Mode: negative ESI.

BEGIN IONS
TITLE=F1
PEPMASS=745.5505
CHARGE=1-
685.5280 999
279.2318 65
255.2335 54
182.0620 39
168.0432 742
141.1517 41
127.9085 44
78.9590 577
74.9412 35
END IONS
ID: Lipid: SM 34:2;O2 (C39H77N2O6P, [M+HCOO]-). tR 843 s. CE 30.
Annotated peaks: 78.9590 O3P-; 168.0432 C4H11NO4P-; 255.2335 C16H31O2-; 685.5280 C38H74N2O6P-

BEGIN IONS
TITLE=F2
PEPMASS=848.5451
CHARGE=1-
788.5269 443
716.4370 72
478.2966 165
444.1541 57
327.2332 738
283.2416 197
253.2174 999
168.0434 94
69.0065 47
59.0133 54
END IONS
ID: PC 16:1_22:6, C46H78NO8P, [M+HCOO]-; phosphatidylcholine by its class-specific fragments. tR 845 s. CE 30.
Annotated peaks: 59.0133 C2H3O2-; 168.0434 C4H11NO4P-; 253.2174 C16H29O2-; 327.2332 C22H31O2-; 478.2966 C30H40NO4-

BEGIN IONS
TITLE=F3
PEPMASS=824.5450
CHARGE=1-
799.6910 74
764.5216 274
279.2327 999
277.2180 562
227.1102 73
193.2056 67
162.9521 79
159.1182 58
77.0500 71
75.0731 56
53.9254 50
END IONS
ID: Lipid: PC 18:2_18:3 (C44H78NO8P, [M+HCOO]-). Double-bond positions are not determined. tR 836 s. CE 30.
Annotated peaks: 159.1182 C12H15-; 277.2180 C18H29O2-; 279.2327 C18H31O2-; 764.5216 C43H75NO8P-

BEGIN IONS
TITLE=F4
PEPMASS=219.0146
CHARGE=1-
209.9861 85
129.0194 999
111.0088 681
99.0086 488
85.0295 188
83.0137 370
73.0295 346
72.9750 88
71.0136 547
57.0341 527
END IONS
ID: Ion formula C7H7O8-; adduct and structure open. (p = 0.99). tR 807 s. CE 30.
Annotated peaks: 57.0341 C3H5O-; 71.0136 C3H3O2-; 73.0295 C3H5O2-; 83.0137 C4H3O2-; 85.0295 C4H5O2-; 99.0086 C4H3O3-; 111.0088 C5H3O3-; 129.0194 C5H5O4-

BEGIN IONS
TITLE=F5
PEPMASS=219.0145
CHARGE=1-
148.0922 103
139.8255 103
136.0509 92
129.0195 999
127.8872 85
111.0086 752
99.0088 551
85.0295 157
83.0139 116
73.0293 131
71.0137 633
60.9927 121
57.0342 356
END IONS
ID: Ion formula C7H7O8-; adduct and structure open. (p = 0.99). tR 817 s. CE 30.
Annotated peaks: 57.0342 C3H5O-; 60.9927 CHO3-; 71.0137 C3H3O2-; 73.0293 C3H5O2-; 83.0139 C4H3O2-; 85.0295 C4H5O2-; 99.0088 C4H3O3-; 111.0086 C5H3O3-; 129.0195 C5H5O4-

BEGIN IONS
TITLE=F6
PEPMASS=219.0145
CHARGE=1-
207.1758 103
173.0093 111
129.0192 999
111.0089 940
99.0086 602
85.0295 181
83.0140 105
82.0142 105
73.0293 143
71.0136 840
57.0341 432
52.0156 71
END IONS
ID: Ion formula C7H7O8-; adduct and structure open. (p = 0.99). tR 838 s. CE 30.
Annotated peaks: 57.0341 C3H5O-; 71.0136 C3H3O2-; 73.0293 C3H5O2-; 83.0140 C4H3O2-; 85.0295 C4H5O2-; 99.0086 C4H3O3-; 111.0089 C5H3O3-; 129.0192 C5H5O4-; 173.0093 C6H5O6-

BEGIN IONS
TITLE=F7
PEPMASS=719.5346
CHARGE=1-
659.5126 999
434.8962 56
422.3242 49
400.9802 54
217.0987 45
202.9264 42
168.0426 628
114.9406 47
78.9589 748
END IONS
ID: Level 3: SM 32:1;O2 | C37H75N2O6P | [M+HCOO]-. tR 825 s. CE 30.
Annotated peaks: 78.9589 O3P-; 168.0426 C4H11NO4P-; 217.0987 C12H13N2O2-; 659.5126 C36H72N2O6P-

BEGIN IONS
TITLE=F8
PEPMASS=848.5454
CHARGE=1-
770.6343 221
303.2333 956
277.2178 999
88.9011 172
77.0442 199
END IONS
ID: [M+HCOO]- of PC 38:7, C46H78NO8P. (p = 0.91). tR 814 s. CE 30.
Annotated peaks: 277.2178 C18H29O2-; 303.2333 C20H31O2-

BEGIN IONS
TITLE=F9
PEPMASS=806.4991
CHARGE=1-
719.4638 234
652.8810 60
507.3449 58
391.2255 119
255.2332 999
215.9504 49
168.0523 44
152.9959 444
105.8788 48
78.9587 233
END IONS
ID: Ion formula C44H73NO10P-; adduct and structure open. (p = 1.00). tR 839 s. CE 30.
Annotated peaks: 78.9587 O3P-; 152.9959 C3H6O5P-; 168.0523 C4H10NO6-; 255.2332 C16H31O2-; 391.2255 C19H36O6P-; 507.3449 C26H52O7P-; 719.4638 C41H68O8P-

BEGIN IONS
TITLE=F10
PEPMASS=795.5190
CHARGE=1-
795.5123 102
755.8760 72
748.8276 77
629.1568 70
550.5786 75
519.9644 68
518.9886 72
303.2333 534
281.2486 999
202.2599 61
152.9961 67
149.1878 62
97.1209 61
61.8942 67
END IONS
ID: PG 18:1_20:4, C44H77O10P, [M-H]-; phosphatidylglycerol (or its isomer BMP) by its class-specific fragments. tR 810 s. CE 30.
Annotated peaks: 152.9961 C3H6O5P-; 281.2486 C18H33O2-; 303.2333 C20H31O2-; 795.5123 C44H76O10P- (precursor)

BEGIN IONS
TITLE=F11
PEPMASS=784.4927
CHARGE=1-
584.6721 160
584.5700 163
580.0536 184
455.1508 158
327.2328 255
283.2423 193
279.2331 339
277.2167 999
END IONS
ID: C45H71NO8P-; most likely C45H72NO8P as [M-H]-. No structure assigned. Class: Glycerophospholipids. (p = 0.95). tR 817 s. CE 30.
Annotated peaks: 277.2167 C18H29O2-; 279.2331 C18H31O2-; 283.2423 C21H31-; 327.2328 C22H31O2-; 455.1508 C24H26NO6P-•

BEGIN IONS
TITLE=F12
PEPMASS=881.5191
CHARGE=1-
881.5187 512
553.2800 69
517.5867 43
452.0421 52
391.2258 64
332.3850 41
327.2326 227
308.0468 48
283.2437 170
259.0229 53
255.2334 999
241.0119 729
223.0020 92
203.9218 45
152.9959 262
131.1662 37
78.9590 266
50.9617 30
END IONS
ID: Lipid: PI 16:0_22:6 (C47H79O13P, [M-H]-). tR 833 s. CE 30.
Annotated peaks: 78.9590 O3P-; 152.9959 C3H6O5P-; 223.0020 C6H8O7P-; 241.0119 C6H10O8P-; 255.2334 C16H31O2-; 259.0229 C6H12O9P-; 283.2437 C21H31-; 327.2326 C22H31O2-; 391.2258 C19H36O6P-; 881.5187 C47H78O13P- (precursor)

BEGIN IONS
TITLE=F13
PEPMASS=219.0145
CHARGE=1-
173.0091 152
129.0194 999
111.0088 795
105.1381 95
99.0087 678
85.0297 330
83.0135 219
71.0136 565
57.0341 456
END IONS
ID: Ion formula C7H7O8-; adduct and structure open. (p = 0.99). tR 828 s. CE 30.
Annotated peaks: 57.0341 C3H5O-; 71.0136 C3H3O2-; 83.0135 C4H3O2-; 85.0297 C4H5O2-; 99.0087 C4H3O3-; 111.0088 C5H3O3-; 129.0194 C5H5O4-; 173.0091 C6H5O6-

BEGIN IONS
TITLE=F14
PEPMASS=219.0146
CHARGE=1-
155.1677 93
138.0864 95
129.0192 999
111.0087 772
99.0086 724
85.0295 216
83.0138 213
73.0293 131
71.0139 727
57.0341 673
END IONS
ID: Ion formula C7H7O8-; adduct and structure open. (p = 0.99). tR 797 s. CE 30.
Annotated peaks: 57.0341 C3H5O-; 71.0139 C3H3O2-; 73.0293 C3H5O2-; 83.0138 C4H3O2-; 85.0295 C4H5O2-; 99.0086 C4H3O3-; 111.0087 C5H3O3-; 129.0192 C5H5O4-

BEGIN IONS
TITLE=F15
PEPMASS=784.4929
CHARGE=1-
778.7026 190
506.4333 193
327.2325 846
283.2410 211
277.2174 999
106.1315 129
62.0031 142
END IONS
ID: C45H71NO8P-; most likely C45H72NO8P as [M-H]-. No structure assigned. Class: Glycerophospholipids. (p = 0.93). tR 797 s. CE 30.
Annotated peaks: 62.0031 C4N-; 277.2174 C18H29O2-; 327.2325 C22H31O2-; 506.4333 C28H61NO4P-

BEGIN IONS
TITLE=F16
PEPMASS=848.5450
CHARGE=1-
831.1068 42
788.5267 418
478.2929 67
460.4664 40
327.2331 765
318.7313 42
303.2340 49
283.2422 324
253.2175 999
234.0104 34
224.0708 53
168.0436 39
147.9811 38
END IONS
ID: PC 16:1_22:6, C46H78NO8P, [M+HCOO]-; phosphatidylcholine by its class-specific fragments. tR 824 s. CE 30.
Annotated peaks: 224.0708 C14H10NO2-; 253.2175 C16H29O2-; 283.2422 C21H31-; 327.2331 C22H31O2-; 478.2929 C23H45NO7P-

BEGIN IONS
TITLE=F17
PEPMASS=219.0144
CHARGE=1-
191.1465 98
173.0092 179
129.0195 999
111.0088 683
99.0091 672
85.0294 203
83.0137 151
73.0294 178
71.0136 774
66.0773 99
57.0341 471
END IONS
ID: Ion formula C7H7O8-; adduct and structure open. (p = 0.99). tR 848 s. CE 30.
Annotated peaks: 57.0341 C3H5O-; 71.0136 C3H3O2-; 73.0294 C3H5O2-; 83.0137 C4H3O2-; 85.0294 C4H5O2-; 99.0091 C4H3O3-; 111.0088 C5H3O3-; 129.0195 C5H5O4-; 173.0092 C6H5O6-

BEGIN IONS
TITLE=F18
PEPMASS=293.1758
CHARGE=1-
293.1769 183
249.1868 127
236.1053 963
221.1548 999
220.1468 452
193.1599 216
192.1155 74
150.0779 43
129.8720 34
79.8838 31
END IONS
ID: Ion formula C17H25O4-; adduct and structure open. Class: Prenol lipids. (p = 1.00). tR 821 s. CE 30.
Annotated peaks: 193.1599 C13H21O-; 220.1468 C14H20O2-•; 221.1548 C14H21O2-; 236.1053 C13H16O4-•; 249.1868 C16H25O2-; 293.1769 C17H25O4- (precursor)

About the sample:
Instrument: Thermo Q Exactive Orbitrap
Method: negative mode
Run type: pooled QC
Sample: sample source: Heart; chromatography: Reversed phase; Imtakt Cadenza CD-C18 (150 x 2.1mm, 3um); genotype: WT; material: Heart
Dataset: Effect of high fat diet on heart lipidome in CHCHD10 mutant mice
